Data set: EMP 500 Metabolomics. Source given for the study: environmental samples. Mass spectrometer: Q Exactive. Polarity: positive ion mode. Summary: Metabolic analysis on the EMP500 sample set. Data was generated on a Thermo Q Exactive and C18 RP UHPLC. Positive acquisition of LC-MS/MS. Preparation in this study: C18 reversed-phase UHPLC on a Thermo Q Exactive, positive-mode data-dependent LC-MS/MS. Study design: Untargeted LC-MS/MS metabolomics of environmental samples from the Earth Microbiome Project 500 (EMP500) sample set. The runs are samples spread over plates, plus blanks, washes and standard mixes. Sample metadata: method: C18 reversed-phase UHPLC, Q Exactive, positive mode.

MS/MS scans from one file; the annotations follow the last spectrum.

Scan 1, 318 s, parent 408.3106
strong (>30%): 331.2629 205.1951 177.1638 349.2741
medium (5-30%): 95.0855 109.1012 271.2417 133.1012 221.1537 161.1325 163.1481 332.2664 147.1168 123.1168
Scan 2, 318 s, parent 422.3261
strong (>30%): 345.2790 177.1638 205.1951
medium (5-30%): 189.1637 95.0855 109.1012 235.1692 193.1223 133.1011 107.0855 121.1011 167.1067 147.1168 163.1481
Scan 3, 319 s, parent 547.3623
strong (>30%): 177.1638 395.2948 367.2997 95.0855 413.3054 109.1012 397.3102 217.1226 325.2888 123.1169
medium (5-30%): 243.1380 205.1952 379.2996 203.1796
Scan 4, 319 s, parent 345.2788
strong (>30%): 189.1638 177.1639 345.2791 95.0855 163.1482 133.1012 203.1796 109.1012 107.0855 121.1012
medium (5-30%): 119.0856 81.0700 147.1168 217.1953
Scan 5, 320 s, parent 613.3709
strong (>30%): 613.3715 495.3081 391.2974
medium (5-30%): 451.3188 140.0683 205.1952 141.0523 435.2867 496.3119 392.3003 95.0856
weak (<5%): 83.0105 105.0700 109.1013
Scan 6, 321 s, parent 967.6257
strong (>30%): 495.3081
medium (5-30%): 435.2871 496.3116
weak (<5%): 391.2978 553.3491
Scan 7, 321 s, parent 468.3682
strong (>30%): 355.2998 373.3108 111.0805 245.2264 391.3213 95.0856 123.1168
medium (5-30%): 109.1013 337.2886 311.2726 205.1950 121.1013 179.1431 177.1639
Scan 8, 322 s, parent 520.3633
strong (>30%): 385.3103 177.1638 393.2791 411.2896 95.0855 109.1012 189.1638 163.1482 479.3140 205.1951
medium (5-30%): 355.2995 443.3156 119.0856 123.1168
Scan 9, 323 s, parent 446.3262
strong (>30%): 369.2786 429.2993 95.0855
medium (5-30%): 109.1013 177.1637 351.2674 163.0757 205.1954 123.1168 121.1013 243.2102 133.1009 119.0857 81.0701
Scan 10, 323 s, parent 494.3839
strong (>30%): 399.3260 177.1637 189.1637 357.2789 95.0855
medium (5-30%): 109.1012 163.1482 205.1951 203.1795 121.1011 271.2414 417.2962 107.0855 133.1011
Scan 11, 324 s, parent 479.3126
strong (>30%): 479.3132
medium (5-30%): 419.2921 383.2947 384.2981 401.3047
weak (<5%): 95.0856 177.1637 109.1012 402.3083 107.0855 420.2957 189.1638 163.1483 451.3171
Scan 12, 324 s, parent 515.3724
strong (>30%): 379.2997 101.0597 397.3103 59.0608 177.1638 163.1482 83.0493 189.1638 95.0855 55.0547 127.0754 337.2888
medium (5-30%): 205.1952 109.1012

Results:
1 (408.3106): Likely formula C24H38O4 ([M+NH4]+, ion C24H42NO4+). Estimated probability 0.97.
Peak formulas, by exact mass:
- 95.0855 C7H11+
- 109.1012 C8H13+
- 123.1168 C9H15+
- 133.1012 C10H13+
- 147.1168 C11H15+
- 161.1325 C12H17+
- 163.1481 C12H19+
- 177.1638 C13H21+
- 205.1951 C15H25+
- 221.1537 C14H21O2+ loss of C10H21NO2
- 271.2417 C20H31+ loss of C4H11NO4
- 331.2629 C22H35O2+ loss of C2H7NO2
- 349.2741 C22H37O3+ loss of C2H5NO
2 (422.3261): The ion is C25H44NO4+.
Peak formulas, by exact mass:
- 95.0855 C7H11+
- 107.0855 C8H11+
- 109.1012 C8H13+
- 121.1011 C9H13+
- 133.1011 C10H13+
- 147.1168 C11H15+
- 163.1481 C12H19+
- 167.1067 C10H15O2+
- 177.1638 C13H21+
- 189.1637 C14H21+
- 193.1223 C12H17O2+
- 205.1951 C15H25+
- 235.1692 C15H23O2+ loss of C10H21NO2
- 345.2790 C23H37O2+ loss of C2H7NO2
3 (547.3623): Likely formula C32H50O7 ([M+H]+, ion C32H51O7+). Estimated probability 0.94.
Peak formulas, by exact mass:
- 95.0855 C7H11+
- 109.1012 C8H13+
- 123.1169 C9H15+
- 177.1638 C13H21+
- 203.1796 C15H23+
- 205.1952 C15H25+
- 217.1226 C14H17O2+
- 243.1380 C16H19O2+
- 325.2888 C24H37+
- 367.2997 C26H39O+ loss of C6H12O6
- 379.2996 C27H39O+ loss of C5H12O6
- 395.2948 C27H39O2+ loss of C5H12O5
- 397.3102 C27H41O2+ loss of C5H10O5
- 413.3054 C27H41O3+ loss of C5H10O4
4 (345.2788): The ion is C23H37O2+. Estimated probability 0.99. Possibly an in-source product of 2.
Peak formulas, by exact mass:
- 81.0700 C6H9+
- 95.0855 C7H11+
- 107.0855 C8H11+
- 109.1012 C8H13+
- 119.0856 C9H11+
- 121.1012 C9H13+
- 133.1012 C10H13+
- 147.1168 C11H15+ loss of C12H22O2
- 163.1482 C12H19+ loss of C11H18O2
- 177.1639 C13H21+ loss of C10H16O2
- 189.1638 C14H21+ loss of C9H16O2
- 203.1796 C15H23+ loss of C8H14O2
- 217.1953 C16H25+ loss of C7H12O2
- 345.2791 precursor
5 (613.3709): Likely formula C34H54O8 ([M+Na]+, ion C34H54NaO8+). Estimated probability 0.98.
Peak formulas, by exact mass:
- 83.0105 C2H4NaO2+
- 95.0856 C7H11+
- 105.0700 C8H9+
- 109.1013 C8H13+
- 141.0523 C5H10NaO3+
- 205.1952 C15H25+
- 391.2974 C26H40NaO+
- 435.2867 C27H40NaO3+ loss of C7H14O5
- 451.3188 C28H44NaO3+ loss of C6H10O5
- 613.3715 precursor
6 (967.6257): Likely formula C29H44O5 ([2M+Na]+, ion C58H88NaO10+). Class: Prenol lipids. This ion alone may not settle the call.
Peak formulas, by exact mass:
- 435.2871 C27H40NaO3+
- 553.3491 C32H50NaO6+
7 (468.3682): Best ion formula, uncertain: C27H50NO5+. Estimated probability 0.82.
Peak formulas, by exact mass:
- 95.0856 C7H11+
- 109.1013 C8H13+
- 111.0805 C7H11O+
- 121.1013 C9H13+
- 123.1168 C9H15+
- 177.1639 C13H21+
- 179.1431 C12H19O+
- 205.1950 C15H25+
- 245.2264 C18H29+
- 337.2886 C25H37+ loss of C2H13NO5
- 355.2998 C25H39O+ loss of C2H11NO4
- 373.3108 C25H41O2+ loss of C2H9NO3
- 391.3213 C25H43O3+ loss of C2H7NO2
8 (520.3633): Likely formula C30H46O6 ([M+NH4]+, ion C30H50NO6+). Estimated probability 0.99.
Peak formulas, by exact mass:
- 95.0855 C7H11+
- 109.1012 C8H13+
- 119.0856 C9H11+
- 123.1168 C9H15+
- 163.1482 C12H19+
- 177.1638 C13H21+
- 189.1638 C14H21+
- 205.1951 C15H25+
- 355.2995 C25H39O+ loss of C5H11NO5
- 385.3103 C26H41O2+ loss of C4H9NO4
- 393.2791 C27H37O2+ loss of C3H13NO4
- 411.2896 C27H39O3+ loss of C3H11NO3
- 443.3156 C28H43O4+ loss of C2H7NO2
9 (446.3262): The ion is C27H44NO4+.
Peak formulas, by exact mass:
- 81.0701 C6H9+
- 95.0855 C7H11+
- 109.1013 C8H13+
- 119.0857 C9H11+
- 121.1013 C9H13+
- 123.1168 C9H15+
- 133.1009 C10H13+
- 163.0757 C10H11O2+
- 177.1637 C13H21+
- 205.1954 C15H25+
- 243.2102 C18H27+
- 351.2674 C25H35O+ loss of C2H9NO3
- 369.2786 C25H37O2+ loss of C2H7NO2
- 429.2993 C27H41O4+ loss of NH3
10 (494.3839): Likely formula C29H48O5 ([M+NH4]+, ion C29H52NO5+).
Peak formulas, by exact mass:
- 95.0855 C7H11+
- 107.0855 C8H11+
- 109.1012 C8H13+
- 121.1011 C9H13+
- 133.1011 C10H13+
- 163.1482 C12H19+
- 177.1637 C13H21+
- 189.1637 C14H21+
- 203.1795 C15H23+
- 205.1951 C15H25+
- 271.2414 C20H31+
- 399.3260 C27H43O2+ loss of C2H9NO3
11 (479.3126): Likely formula C29H44O4 ([M+Na]+, ion C29H44NaO4+).
Peak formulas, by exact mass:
- 95.0856 C7H11+
- 107.0855 C8H11+
- 109.1012 C8H13+
- 163.1483 C12H19+
- 177.1637 C13H21+
- 189.1638 C14H21+
- 383.2947 C26H39O2+ loss of C3H5NaO2
- 384.2981 C24H41NaO2+•
- 401.3047 C26H41O3+ loss of C3H3NaO
- 419.2921 C27H40NaO2+ loss of C2H4O2
- 451.3171 C28H44NaO3+ loss of CO
- 479.3132 precursor
12 (515.3724): The ion is C32H51O5+. Estimated probability 1.00.
Peak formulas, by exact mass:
- 55.0547 C4H7+
- 83.0493 C5H7O+
- 95.0855 C7H11+
- 101.0597 C5H9O2+
- 109.1012 C8H13+
- 127.0754 C7H11O2+
- 163.1482 C12H19+
- 177.1638 C13H21+
- 189.1638 C14H21+
- 205.1952 C15H25+
- 337.2888 C25H37+ loss of C7H14O5
- 379.2997 C27H39O+ loss of C5H12O4
- 397.3103 C27H41O2+ loss of C5H10O3
